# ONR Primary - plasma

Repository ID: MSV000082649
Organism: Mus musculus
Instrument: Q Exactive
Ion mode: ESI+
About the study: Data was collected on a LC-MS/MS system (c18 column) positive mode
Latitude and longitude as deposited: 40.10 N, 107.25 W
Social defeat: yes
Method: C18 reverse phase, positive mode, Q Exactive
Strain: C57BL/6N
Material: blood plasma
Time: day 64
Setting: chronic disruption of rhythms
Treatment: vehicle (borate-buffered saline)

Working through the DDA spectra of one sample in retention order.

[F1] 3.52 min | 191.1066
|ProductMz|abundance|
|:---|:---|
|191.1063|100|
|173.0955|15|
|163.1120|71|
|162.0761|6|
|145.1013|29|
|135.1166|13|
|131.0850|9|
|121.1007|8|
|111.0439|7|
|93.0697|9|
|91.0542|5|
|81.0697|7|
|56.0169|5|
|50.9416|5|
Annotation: The ion is C12H15O2+. Estimated probability 1.00.
Fragment ions: 81.0697: C6H9+; 91.0542: C7H7+; 93.0697: C7H9+ (loss of C5H6O2); 111.0439: C6H7O2+ (loss of C6H8); 121.1007: C9H13+ (loss of C3H2O2); 131.0850: C10H11+ (loss of C2H4O2); 135.1166: C10H15+ (loss of C2O2); 145.1013: C11H13+ (loss of CH2O2); 163.1120: C11H15O+ (loss of CO); 173.0955: C12H13O+ (loss of H2O); 191.1063: C12H15O2+ precursor

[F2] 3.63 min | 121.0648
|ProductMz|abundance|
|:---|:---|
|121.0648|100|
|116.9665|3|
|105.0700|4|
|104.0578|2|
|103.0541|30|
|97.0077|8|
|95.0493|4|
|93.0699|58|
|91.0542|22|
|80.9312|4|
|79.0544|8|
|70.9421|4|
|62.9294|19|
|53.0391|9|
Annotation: The ion is C8H9O+. Estimated probability 1.00.
Fragment ions: 53.0391: C4H5+ (loss of C4H4O); 79.0544: C6H7+ (loss of C2H2O); 91.0542: C7H7+ (loss of CH2O); 93.0699: C7H9+ (loss of CO); 95.0493: C6H7O+ (loss of C2H2); 103.0541: C8H7+ (loss of H2O); 121.0648: C8H9O+ precursor

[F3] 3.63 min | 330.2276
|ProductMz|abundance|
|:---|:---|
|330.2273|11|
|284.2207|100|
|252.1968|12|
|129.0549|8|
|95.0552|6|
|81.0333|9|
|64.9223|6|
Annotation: The ion is C17H32NO5+. Estimated probability 0.92.
Fragment ions: 81.0333: C5H5O+; 129.0549: C6H9O3+; 252.1968: C15H26NO2+ (loss of C2H6O3); 284.2207: C16H30NO3+ (loss of CH2O2); 330.2273: C17H32NO5+ precursor

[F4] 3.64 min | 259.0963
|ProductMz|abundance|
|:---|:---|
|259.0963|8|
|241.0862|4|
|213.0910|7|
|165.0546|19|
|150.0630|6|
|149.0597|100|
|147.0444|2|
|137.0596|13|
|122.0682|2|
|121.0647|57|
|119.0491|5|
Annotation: The ion is C15H15O4+. Class: Stilbenes. Estimated probability 1.00.
Fragment ions: 119.0491: C8H7O+; 121.0647: C8H9O+; 137.0596: C8H9O2+; 149.0597: C9H9O2+; 165.0546: C9H9O3+ (loss of C6H6O); 213.0910: C14H13O2+ (loss of CH2O2); 259.0963: C15H15O4+ precursor

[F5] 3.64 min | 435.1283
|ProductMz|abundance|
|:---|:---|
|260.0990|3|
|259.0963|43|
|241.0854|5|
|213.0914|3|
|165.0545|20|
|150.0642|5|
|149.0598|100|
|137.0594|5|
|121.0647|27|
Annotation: The ion is C21H23O10+. Estimated probability 1.00.
Fragment ions: 121.0647: C8H9O+; 137.0594: C8H9O2+; 149.0598: C9H9O2+; 165.0545: C9H9O3+; 241.0854: C15H13O3+; 259.0963: C15H15O4+

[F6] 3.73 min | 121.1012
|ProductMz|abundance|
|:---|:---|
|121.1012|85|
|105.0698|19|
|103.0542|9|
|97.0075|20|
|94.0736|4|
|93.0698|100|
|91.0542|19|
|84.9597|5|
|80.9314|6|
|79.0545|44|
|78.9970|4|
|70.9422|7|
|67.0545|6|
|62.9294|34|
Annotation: The ion is C9H13+. Estimated probability 1.00.
Fragment ions: 67.0545: C5H7+ (loss of C4H6); 79.0545: C6H7+ (loss of C3H6); 91.0542: C7H7+ (loss of C2H6); 93.0698: C7H9+ (loss of C2H4); 105.0698: C8H9+ (loss of CH4); 121.1012: C9H13+ precursor

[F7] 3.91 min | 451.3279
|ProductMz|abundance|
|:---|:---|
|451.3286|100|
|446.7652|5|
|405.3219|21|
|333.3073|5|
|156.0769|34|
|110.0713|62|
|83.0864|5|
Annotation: The ion is C24H43N4O4+. Estimated probability 0.98.
Fragment ions: 83.0864: C6H11+; 110.0713: C5H8N3+; 156.0769: C6H10N3O2+; 405.3219: C23H41N4O2+ (loss of CH2O2); 451.3286: C24H43N4O4+ precursor

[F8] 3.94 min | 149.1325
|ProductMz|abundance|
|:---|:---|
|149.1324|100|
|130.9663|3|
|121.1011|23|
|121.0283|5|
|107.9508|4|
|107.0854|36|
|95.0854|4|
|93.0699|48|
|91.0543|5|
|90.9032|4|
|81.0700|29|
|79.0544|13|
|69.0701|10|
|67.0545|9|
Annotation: The ion is C11H17+. Estimated probability 1.00.
Fragment ions: 67.0545: C5H7+ (loss of C6H10); 69.0701: C5H9+ (loss of C6H8); 79.0544: C6H7+ (loss of C5H10); 81.0700: C6H9+ (loss of C5H8); 91.0543: C7H7+ (loss of C4H10); 93.0699: C7H9+ (loss of C4H8); 95.0854: C7H11+ (loss of C4H6); 107.0854: C8H11+ (loss of C3H6); 121.1011: C9H13+ (loss of C2H4); 149.1324: C11H17+ precursor

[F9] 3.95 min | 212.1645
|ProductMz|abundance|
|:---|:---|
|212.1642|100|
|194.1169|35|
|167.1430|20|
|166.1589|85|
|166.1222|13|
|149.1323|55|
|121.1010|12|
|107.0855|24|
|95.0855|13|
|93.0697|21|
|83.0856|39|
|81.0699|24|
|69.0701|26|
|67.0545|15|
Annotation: The ion is C12H22NO2+. Estimated probability 1.00.
Fragment ions: 67.0545: C5H7+; 69.0701: C5H9+; 81.0699: C6H9+; 83.0856: C6H11+; 93.0697: C7H9+; 95.0855: C7H11+; 107.0855: C8H11+; 121.1010: C9H13+ (loss of C3H9NO2); 149.1323: C11H17+ (loss of CH5NO2); 166.1222: C10H16NO+ (loss of C2H6O); 166.1589: C11H20N+ (loss of CH2O2); 167.1430: C11H19O+ (loss of CH3NO); 212.1642: C12H22NO2+ precursor

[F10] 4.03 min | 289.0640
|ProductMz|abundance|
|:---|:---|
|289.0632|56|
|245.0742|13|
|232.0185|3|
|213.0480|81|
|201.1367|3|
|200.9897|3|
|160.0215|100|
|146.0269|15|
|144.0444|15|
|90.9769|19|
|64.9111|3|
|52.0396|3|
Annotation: Best ion formula, uncertain: C14H13N2O3S+. Estimated probability 0.52.
Fragment ions: 144.0444: C9H6NO+; 146.0269: C5H8NO2S+; 160.0215: C9H6NS+; 213.0480: C12H9N2S+ (loss of C2H4O3); 245.0742: C13H13N2OS+ (loss of CO2); 289.0632: C14H13N2O3S+ precursor

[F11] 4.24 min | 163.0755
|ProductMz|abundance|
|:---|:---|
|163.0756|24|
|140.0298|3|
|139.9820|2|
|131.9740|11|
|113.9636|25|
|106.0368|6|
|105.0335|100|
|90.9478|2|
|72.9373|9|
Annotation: The ion is C10H11O2+. Estimated probability 0.92.
Possible structures (probability): Benzoylacetone, CC(=O)CC(=O)c1ccccc1 as [M+H]+ (0.30); Allyl benzoate, C=CCOC(=O)c1ccccc1 as [M+H]+ (0.06); 2-hydroxypropyl benzoate, CC(O)COC(=O)c1ccccc1 as [M+H-H2O]+ (0.05); 3-hydroxypropyl benzoate, O=C(OCCCO)c1ccccc1 as [M+H-H2O]+ (0.03); something else (0.56)
Fragment ions: 105.0335: C7H5O+ (loss of C3H6O); 163.0756: C10H11O2+ precursor

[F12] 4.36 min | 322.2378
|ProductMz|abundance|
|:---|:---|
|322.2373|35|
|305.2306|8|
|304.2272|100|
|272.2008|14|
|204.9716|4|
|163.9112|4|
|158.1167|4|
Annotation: Ion C19H32NO3+, likely [M+H]+ of C19H31NO3; structure open. Estimated probability 0.99.
Fragment ions: 272.2008: C18H26NO+ (loss of CH6O2); 304.2272: C19H30NO2+ (loss of H2O); 322.2373: C19H32NO3+ precursor

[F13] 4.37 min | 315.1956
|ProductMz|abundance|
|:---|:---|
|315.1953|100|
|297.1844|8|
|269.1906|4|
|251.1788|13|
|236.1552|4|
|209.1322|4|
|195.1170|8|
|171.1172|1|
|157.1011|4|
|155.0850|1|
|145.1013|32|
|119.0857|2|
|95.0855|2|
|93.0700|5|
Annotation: The ion is C20H27O3+. Estimated probability 1.00.
Fragment ions: 93.0700: C7H9+; 95.0855: C7H11+; 119.0857: C9H11+; 145.1013: C11H13+; 155.0850: C12H11+; 157.1011: C12H13+; 171.1172: C13H15+; 195.1170: C15H15+; 209.1322: C16H17+; 236.1552: C18H20+•; 251.1788: C19H23+ (loss of CH2O2 + H2O); 269.1906: C19H25O+ (loss of CH2O2); 297.1844: C20H25O2+ (loss of H2O); 315.1953: C20H27O3+ precursor

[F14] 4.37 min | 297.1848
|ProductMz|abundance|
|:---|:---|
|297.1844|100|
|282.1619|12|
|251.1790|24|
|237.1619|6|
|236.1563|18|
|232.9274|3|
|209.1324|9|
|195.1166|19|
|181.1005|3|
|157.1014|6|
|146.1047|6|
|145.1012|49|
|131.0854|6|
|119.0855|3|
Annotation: The ion is C20H25O2+. Class: Prenol lipids. Estimated probability 1.00.
Fragment ions: 119.0855: C9H11+; 131.0854: C10H11+; 145.1012: C11H13+; 157.1014: C12H13+; 181.1005: C14H13+; 195.1166: C15H15+; 209.1324: C16H17+ (loss of C4H8O2); 236.1563: C18H20+•; 251.1790: C19H23+ (loss of CH2O2); 282.1619: C19H22O2+•; 297.1844: C20H25O2+ precursor

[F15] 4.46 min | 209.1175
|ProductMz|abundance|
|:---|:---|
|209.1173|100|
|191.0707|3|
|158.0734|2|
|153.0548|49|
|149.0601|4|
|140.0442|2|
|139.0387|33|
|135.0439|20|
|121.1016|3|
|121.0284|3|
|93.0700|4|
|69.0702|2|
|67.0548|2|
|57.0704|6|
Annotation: The ion is C12H17O3+. Estimated probability 1.00.
Possible structures for C12H16O3 [M+H]+ (probability): 1-(2,4-dihydroxyphenyl)-3-methylpentan-1-one, CCC(C)CC(=O)c1ccc(O)cc1O (0.21); 1-(2,4-dihydroxyphenyl)-3,3-dimethylbutan-1-one, CC(C)(C)CC(=O)c1ccc(O)cc1O (0.03); something else (0.76)
Fragment ions: 57.0704: C4H9+; 67.0548: C5H7+; 69.0702: C5H9+; 93.0700: C7H9+; 121.0284: C7H5O2+ (loss of C5H12O); 121.1016: C9H13+ (loss of C3H4O3); 135.0439: C8H7O2+ (loss of C4H10O); 139.0387: C7H7O3+ (loss of C5H10); 149.0601: C9H9O2+ (loss of C3H8O); 153.0548: C8H9O3+ (loss of C4H8); 209.1173: C12H17O3+ precursor

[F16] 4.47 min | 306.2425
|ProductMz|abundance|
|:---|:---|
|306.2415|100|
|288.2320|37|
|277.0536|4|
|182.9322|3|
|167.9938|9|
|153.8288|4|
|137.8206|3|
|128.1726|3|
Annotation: The ion is C19H32NO2+. Estimated probability 0.97.
Fragment ions: 288.2320: C19H30NO+ (loss of H2O); 306.2415: C19H32NO2+ precursor

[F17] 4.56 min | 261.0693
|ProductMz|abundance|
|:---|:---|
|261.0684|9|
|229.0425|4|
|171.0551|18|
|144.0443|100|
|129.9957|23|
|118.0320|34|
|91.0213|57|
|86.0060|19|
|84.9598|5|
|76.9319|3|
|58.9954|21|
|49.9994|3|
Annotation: The ion is C13H13N2O2S+. Estimated probability 0.90.
Fragment ions: 58.9954: C2H3S+; 86.0060: C3H4NS+; 91.0213: C3H7OS+; 118.0320: C4H8NOS+; 129.9957: C4H4NO2S+; 144.0443: C9H6NO+; 171.0551: C10H7N2O+ (loss of C3H6OS); 229.0425: C12H9N2OS+ (loss of CH4O); 261.0684: C13H13N2O2S+ precursor

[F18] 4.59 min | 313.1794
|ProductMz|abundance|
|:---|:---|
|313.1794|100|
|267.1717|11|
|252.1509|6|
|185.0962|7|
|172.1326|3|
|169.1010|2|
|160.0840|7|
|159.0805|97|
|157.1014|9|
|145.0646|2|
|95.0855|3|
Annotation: The ion is C20H25O3+. Class: Prenol lipids. Estimated probability 1.00.
Fragment ions: 157.1014: C12H13+; 159.0805: C11H11O+; 185.0962: C13H13O+; 313.1794: C20H25O3+ precursor

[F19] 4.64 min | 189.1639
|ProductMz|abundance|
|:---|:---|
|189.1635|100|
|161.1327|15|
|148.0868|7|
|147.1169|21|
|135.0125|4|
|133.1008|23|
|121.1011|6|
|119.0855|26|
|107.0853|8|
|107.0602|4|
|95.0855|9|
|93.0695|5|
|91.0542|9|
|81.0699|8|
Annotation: The ion is C14H21+. Estimated probability 1.00.
Fragment ions: 81.0699: C6H9+; 91.0542: C7H7+ (loss of C7H14); 93.0695: C7H9+ (loss of C7H12); 95.0855: C7H11+ (loss of C7H10); 107.0853: C8H11+ (loss of C6H10); 119.0855: C9H11+ (loss of C5H10); 121.1011: C9H13+ (loss of C5H8); 133.1008: C10H13+ (loss of C4H8); 147.1169: C11H15+ (loss of C3H6); 161.1327: C12H17+ (loss of C2H4); 189.1635: C14H21+ precursor

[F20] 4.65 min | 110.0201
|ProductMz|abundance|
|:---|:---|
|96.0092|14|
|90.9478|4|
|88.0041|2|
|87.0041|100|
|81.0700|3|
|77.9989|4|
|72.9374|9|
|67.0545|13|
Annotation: Not annotated.

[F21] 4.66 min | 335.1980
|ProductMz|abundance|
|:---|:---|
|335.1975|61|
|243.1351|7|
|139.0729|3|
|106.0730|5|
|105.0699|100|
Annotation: Ion C19H23N6+, likely [M+H]+ of C19H22N6; structure open. Estimated probability 0.98.
Possible structures for C19H22N6 [M+H]+ (probability): 2-N,4-N-bis(2-phenylethyl)-1,3,5-triazine-2,4,6-triamine, Nc1nc(NCCc2ccccc2)nc(NCCc2ccccc2)n1 (0.05); Cc1ccccc1CNc1nc(N)nc(NCc2ccccc2C)n1 (in silico) (0.05); Cc1ccc(CNc2nc(N)nc(NCc3ccc(C)cc3)n2)cc1 (in silico) (0.03); something else (0.87)
Fragment ions: 105.0699: C8H9+; 243.1351: C12H15N6+ (loss of C7H8); 335.1975: C19H23N6+ precursor

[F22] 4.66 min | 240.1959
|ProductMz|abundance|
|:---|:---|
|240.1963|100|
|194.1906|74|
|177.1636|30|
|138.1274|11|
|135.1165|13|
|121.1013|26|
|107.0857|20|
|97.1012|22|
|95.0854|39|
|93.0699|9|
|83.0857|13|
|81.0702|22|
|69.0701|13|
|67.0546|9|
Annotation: The ion is C14H26NO2+. Estimated probability 1.00.
Possible structures (probability): 14-amino-14-oxotetradecanoic acid, NC(=O)CCCCCCCCCCCCC(=O)O as [M+H-H2O]+ (in silico) (0.11); azacyclopentadecane-2,15-dione, O=C1CCCCCCCCCCCCC(=O)N1 as [M+H]+ (0.09); 13-cyanotridecanoic acid, N#CCCCCCCCCCCCCC(=O)O as [M+H]+ (0.05); something else (0.75)
Fragment ions: 67.0546: C5H7+; 69.0701: C5H9+; 81.0702: C6H9+; 83.0857: C6H11+; 93.0699: C7H9+; 95.0854: C7H11+; 97.1012: C7H13+; 107.0857: C8H11+; 121.1013: C9H13+; 135.1165: C10H15+; 138.1274: C9H16N+; 177.1636: C13H21+ (loss of CH5NO2); 194.1906: C13H24N+ (loss of CH2O2); 240.1963: C14H26NO2+ precursor

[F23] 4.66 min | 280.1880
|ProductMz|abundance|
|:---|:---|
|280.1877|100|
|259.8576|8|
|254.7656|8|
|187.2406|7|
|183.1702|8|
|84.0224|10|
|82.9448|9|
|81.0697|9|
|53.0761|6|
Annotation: Unassigned.

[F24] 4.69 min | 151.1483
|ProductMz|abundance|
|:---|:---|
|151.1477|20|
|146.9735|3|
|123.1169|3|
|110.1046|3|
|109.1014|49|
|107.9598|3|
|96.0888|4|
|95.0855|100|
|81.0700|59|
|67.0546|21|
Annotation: The ion is C11H19+. Estimated probability 1.00.
Fragment ions: 67.0546: C5H7+ (loss of C6H12); 81.0700: C6H9+ (loss of C5H10); 95.0855: C7H11+ (loss of C4H8); 109.1014: C8H13+ (loss of C3H6); 151.1477: C11H19+ precursor

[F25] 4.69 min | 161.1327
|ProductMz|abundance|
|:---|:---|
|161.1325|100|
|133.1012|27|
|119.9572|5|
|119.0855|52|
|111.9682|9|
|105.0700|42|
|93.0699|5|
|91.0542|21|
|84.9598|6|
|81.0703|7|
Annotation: The ion is C12H17+. Estimated probability 1.00.
Possible structures for C12H18O [M+H-H2O]+ (probability): CC1(C)C2CC=C(C3(O)CC3)C1C2 (0.13); 2-ethenyl-6-ethylidenebicyclo[2.2.2]octan-2-ol, C=CC1(O)CC2CCC1C(=CC)C2 (0.08); something else (0.79)
Fragment ions: 81.0703: C6H9+ (loss of C6H8); 91.0542: C7H7+ (loss of C5H10); 93.0699: C7H9+ (loss of C5H8); 105.0700: C8H9+ (loss of C4H8); 119.0855: C9H11+ (loss of C3H6); 133.1012: C10H13+ (loss of C2H4); 161.1325: C12H17+ precursor

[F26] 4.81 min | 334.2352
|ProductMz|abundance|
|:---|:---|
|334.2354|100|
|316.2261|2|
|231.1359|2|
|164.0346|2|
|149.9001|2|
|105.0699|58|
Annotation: The ion is C18H33NNaO3+. Estimated probability 0.91.
Fragment ions: 105.0699: C8H9+; 334.2354: C18H33NNaO3+ precursor

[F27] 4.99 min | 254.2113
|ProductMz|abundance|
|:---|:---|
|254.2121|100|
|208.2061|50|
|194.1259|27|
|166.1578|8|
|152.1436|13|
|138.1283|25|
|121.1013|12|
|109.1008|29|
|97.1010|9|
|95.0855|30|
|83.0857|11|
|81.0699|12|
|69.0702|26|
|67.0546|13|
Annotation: The ion is C15H28NO2+. Estimated probability 1.00.
Fragment ions: 67.0546: C5H7+; 69.0702: C5H9+; 81.0699: C6H9+; 83.0857: C6H11+; 95.0855: C7H11+; 97.1010: C7H13+; 109.1008: C8H13+; 121.1013: C9H13+; 138.1283: C9H16N+; 152.1436: C10H18N+; 208.2061: C14H26N+ (loss of CH2O2); 254.2121: C15H28NO2+ precursor

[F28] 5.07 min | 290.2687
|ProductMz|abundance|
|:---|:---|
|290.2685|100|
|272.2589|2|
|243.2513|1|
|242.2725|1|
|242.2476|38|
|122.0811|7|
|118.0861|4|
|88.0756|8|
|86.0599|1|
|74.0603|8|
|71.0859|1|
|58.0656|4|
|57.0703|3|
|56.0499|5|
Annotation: Ion C16H36NO3+, likely [M+H]+ of C16H35NO3; structure open. Class: Organonitrogen compounds. Estimated probability 0.90.
Possible structures for C16H35NO3 [M+H]+ (probability): N,N-bis(2-hydroxyethyl)dodecan-1-amine oxide, CCCCCCCCCCCC[N+]([O-])(CCO)CCO (0.49); something else (0.51)
Fragment ions: 56.0499: C3H6N+; 57.0703: C4H9+; 58.0656: C3H8N+; 74.0603: C3H8NO+; 88.0756: C4H10NO+; 118.0861: C5H12NO2+; 122.0811: C4H12NO3+; 242.2476: C15H32NO+ (loss of CH4O2); 272.2589: C16H34NO2+ (loss of H2O); 290.2685: C16H36NO3+ precursor

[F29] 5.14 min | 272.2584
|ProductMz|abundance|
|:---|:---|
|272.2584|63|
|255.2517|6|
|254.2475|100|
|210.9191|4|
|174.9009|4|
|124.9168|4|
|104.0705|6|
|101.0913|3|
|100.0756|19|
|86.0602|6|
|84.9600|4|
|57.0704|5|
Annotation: Ion C16H34NO2+, likely [M+H]+ of C16H33NO2; structure open. Estimated probability 0.80.
Possible structures for C16H33NO2 [M+H]+ (probability): CCCCCCCCCCCCN1CCOC(O)C1 (in silico) (0.11); something else (0.89)
Fragment ions: 57.0704: C4H9+; 86.0602: C4H8NO+; 100.0756: C5H10NO+; 104.0705: C4H10NO2+; 254.2475: C16H32NO+ (loss of H2O); 272.2584: C16H34NO2+ precursor

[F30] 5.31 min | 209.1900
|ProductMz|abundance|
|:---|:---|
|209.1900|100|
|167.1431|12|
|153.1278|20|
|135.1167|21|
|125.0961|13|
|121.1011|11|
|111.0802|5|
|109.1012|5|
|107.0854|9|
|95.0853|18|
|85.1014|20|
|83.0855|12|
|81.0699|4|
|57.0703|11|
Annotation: The ion is C14H25O+. Estimated probability 1.00.
Fragment ions: 57.0703: C4H9+; 81.0699: C6H9+; 83.0855: C6H11+; 85.1014: C6H13+; 95.0853: C7H11+; 107.0854: C8H11+; 109.1012: C8H13+; 111.0802: C7H11O+ (loss of C7H14); 121.1011: C9H13+ (loss of C5H12O); 125.0961: C8H13O+ (loss of C6H12); 135.1167: C10H15+ (loss of C4H10O); 153.1278: C10H17O+ (loss of C4H8); 167.1431: C11H19O+ (loss of C3H6); 209.1900: C14H25O+ precursor

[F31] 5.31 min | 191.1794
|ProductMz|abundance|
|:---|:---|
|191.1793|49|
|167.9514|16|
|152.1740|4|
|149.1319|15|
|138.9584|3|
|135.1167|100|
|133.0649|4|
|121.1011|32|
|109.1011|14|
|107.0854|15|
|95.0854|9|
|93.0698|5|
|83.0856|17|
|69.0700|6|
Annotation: The ion is C14H23+. Estimated probability 1.00.
Fragment ions: 69.0700: C5H9+; 83.0856: C6H11+; 93.0698: C7H9+ (loss of C7H14); 95.0854: C7H11+ (loss of C7H12); 107.0854: C8H11+ (loss of C6H12); 109.1011: C8H13+ (loss of C6H10); 121.1011: C9H13+ (loss of C5H10); 135.1167: C10H15+ (loss of C4H8); 149.1319: C11H17+ (loss of C3H6); 191.1793: C14H23+ precursor

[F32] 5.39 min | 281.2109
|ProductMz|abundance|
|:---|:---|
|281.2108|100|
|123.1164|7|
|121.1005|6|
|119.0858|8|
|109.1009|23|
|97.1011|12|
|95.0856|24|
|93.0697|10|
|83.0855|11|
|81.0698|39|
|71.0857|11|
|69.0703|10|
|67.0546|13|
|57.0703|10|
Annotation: The ion is C17H29O3+. Estimated probability 0.99.
Fragment ions: 57.0703: C4H9+; 67.0546: C5H7+; 69.0703: C5H9+; 71.0857: C5H11+; 81.0698: C6H9+; 83.0855: C6H11+; 93.0697: C7H9+; 95.0856: C7H11+; 97.1011: C7H13+; 109.1009: C8H13+; 119.0858: C9H11+; 121.1005: C9H13+; 123.1164: C9H15+; 281.2108: C17H29O3+ precursor

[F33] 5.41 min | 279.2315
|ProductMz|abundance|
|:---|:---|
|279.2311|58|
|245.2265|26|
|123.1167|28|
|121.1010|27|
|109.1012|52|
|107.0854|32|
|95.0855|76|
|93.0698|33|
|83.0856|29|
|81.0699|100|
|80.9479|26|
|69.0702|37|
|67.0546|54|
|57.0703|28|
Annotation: The ion is C18H31O2+. Class: Fatty Acyls. Estimated probability 1.00.
Fragment ions: 57.0703: C4H9+; 67.0546: C5H7+; 69.0702: C5H9+; 81.0699: C6H9+; 83.0856: C6H11+; 93.0698: C7H9+; 95.0855: C7H11+; 107.0854: C8H11+; 109.1012: C8H13+; 121.1010: C9H13+; 123.1167: C9H15+; 279.2311: C18H31O2+ precursor
